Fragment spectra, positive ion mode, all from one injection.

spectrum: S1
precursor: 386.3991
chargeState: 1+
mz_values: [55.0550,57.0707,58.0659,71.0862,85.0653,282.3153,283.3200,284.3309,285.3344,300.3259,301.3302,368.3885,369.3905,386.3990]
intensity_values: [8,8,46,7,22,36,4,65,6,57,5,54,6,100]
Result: Composition C24H52NO2+; not identified further. Estimated probability 0.98. Observed at 12.7 min.
Peak assignments: 55.0550 C4H7+; 57.0707 C4H9+; 58.0659 C3H8N+; 71.0862 C5H11+; 85.0653 C5H9O+; 282.3153 C19H40N+; 284.3309 C19H42N+; 300.3259 C19H42NO+ (loss of C5H10O); 368.3885 C24H50NO+ (loss of H2O); 386.3990 precursor

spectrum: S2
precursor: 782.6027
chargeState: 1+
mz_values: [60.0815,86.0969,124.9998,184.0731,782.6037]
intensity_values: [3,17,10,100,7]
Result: Ion formula probably C45H85NO7P+. Estimated probability 0.85. Observed at 14.9 min.
Peak assignments: 86.0969 C5H12N+; 124.9998 C2H6O4P+; 184.0731 C5H15NO4P+; 782.6037 precursor

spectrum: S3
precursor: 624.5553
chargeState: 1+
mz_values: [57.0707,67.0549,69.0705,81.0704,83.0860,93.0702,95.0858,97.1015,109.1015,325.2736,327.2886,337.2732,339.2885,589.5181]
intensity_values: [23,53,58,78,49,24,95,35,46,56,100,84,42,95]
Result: Level 3: DG 35:2 | C38H70O5 | [M+NH4]+. Observed at 15.7 min.
Peak assignments: 57.0707 C4H9+; 67.0549 C5H7+; 69.0705 C5H9+; 81.0704 C6H9+; 83.0860 C6H11+; 93.0702 C7H9+; 95.0858 C7H11+; 97.1015 C7H13+; 109.1015 C8H13+; 325.2736 C20H37O3+

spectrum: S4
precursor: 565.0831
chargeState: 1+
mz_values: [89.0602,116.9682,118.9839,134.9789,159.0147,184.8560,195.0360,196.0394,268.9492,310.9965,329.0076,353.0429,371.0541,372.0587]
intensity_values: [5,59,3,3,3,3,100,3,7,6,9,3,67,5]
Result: Unassigned. Observed at 12.1 min.

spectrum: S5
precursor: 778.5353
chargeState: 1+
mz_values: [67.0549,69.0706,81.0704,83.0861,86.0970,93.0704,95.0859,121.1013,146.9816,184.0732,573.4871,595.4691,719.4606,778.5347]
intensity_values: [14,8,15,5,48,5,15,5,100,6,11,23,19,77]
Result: Composition C42H78NNaO8P+; not identified further. Class: Glycerophospholipids. Estimated probability 0.94. Observed at 11.8 min.
Peak assignments: 67.0549 C5H7+; 69.0706 C5H9+; 81.0704 C6H9+; 83.0861 C6H11+; 86.0970 C5H12N+; 93.0704 C7H9+; 95.0859 C7H11+; 121.1013 C9H13+; 146.9816 C2H5NaO4P+; 573.4871 C35H66NaO4+; 778.5347 precursor

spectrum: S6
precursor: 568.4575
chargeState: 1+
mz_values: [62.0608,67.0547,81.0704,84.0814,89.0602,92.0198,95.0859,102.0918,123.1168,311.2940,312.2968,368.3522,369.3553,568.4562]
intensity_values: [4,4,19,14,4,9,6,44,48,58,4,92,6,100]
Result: Likely formula C33H61NO6 ([M+H]+, ion C33H62NO6+). Class: Fatty Acyls. Estimated probability 0.96. Observed at 11.5 min.
Possible structures for C33H61NO6 [M+H]+ (probability): CCCCCCCCCCCCCCCCCC(=O)OCCN1C(C)(C)CC(OC(=O)CCC(=O)O)CC1(C)C (in silico): 0.22; not listed: 0.78
Peak assignments: 81.0704 C6H9+; 84.0814 C5H10N+; 95.0859 C7H11+; 102.0918 C5H12NO+; 123.1168 C9H15+; 368.3522 C23H46NO2+; 568.4562 precursor

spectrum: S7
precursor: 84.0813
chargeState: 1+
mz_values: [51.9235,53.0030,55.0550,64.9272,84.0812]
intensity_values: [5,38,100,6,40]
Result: Composition C5H10N+; not identified further. Estimated probability 0.91. Observed at 14.9 min.
Peak assignments: 55.0550 C4H7+ (loss of CH3N); 84.0812 precursor

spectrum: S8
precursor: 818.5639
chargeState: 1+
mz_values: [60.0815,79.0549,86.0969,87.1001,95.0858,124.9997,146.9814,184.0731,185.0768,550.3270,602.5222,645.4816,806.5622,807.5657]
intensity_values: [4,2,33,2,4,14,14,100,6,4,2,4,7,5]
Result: Composition C45H82NNaO8P+; not identified further. Estimated probability 0.97. Observed at 13.0 min.
Peak assignments: 86.0969 C5H12N+; 95.0858 C7H11+; 146.9814 C2H5NaO4P+

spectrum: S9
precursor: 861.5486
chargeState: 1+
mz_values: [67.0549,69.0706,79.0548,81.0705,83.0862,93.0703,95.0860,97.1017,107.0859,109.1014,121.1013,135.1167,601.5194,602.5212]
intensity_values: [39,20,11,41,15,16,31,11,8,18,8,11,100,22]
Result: Likely formula C45H81O13P ([M+H]+, ion C45H82O13P+). Class: Glycerophospholipids. Estimated probability 0.98. Observed at 11.7 min.
Peak assignments: 67.0549 C5H7+; 69.0706 C5H9+; 79.0548 C6H7+; 81.0705 C6H9+; 83.0862 C6H11+; 93.0703 C7H9+; 95.0860 C7H11+; 97.1017 C7H13+; 107.0859 C8H11+; 109.1014 C8H13+; 121.1013 C9H13+; 135.1167 C10H15+; 601.5194 C39H69O4+

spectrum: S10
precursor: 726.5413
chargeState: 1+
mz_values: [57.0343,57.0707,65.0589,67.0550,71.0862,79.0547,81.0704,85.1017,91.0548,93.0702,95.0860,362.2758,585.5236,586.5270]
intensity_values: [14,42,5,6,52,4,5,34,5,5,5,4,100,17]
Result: Composition C41H77NO7P+; not identified further. Class: Glycerophospholipids. Estimated probability 0.98. Observed at 14.7 min.
Peak assignments: 57.0343 C3H5O+; 57.0707 C4H9+; 67.0550 C5H7+; 71.0862 C5H11+; 81.0704 C6H9+; 85.1017 C6H13+; 91.0548 C7H7+; 93.0702 C7H9+; 95.0860 C7H11+; 585.5236 C39H69O3+

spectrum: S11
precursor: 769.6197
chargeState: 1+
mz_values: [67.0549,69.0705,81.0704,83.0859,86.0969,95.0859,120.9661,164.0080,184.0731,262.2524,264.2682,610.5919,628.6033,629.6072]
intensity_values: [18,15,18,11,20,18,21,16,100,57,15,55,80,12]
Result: Composition C44H86N2O6P+; not identified further. Class: Organic phosphoric acids and derivatives. Estimated probability 0.92. Observed at 15.5 min.
Peak assignments: 67.0549 C5H7+; 69.0705 C5H9+; 81.0704 C6H9+; 83.0859 C6H11+; 86.0969 C5H12N+; 95.0859 C7H11+; 184.0731 C5H15NO4P+; 628.6033 C42H78NO2+

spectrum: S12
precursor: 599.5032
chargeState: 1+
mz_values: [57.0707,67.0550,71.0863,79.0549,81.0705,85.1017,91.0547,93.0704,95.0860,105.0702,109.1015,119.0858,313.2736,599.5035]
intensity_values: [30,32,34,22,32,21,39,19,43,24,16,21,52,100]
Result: Ion formula probably C39H67O4+. Class: Glycerolipids. Estimated probability 0.88. Observed at 11.1 min.
Peak assignments: 57.0707 C4H9+; 67.0550 C5H7+; 71.0863 C5H11+; 79.0549 C6H7+; 81.0705 C6H9+; 85.1017 C6H13+; 91.0547 C7H7+; 93.0704 C7H9+; 95.0860 C7H11+; 105.0702 C8H9+; 109.1015 C8H13+; 119.0858 C9H11+; 313.2736 C19H37O3+; 599.5035 precursor

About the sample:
Organism: Homo sapiens
MS platform: Q-Exactive MS
Study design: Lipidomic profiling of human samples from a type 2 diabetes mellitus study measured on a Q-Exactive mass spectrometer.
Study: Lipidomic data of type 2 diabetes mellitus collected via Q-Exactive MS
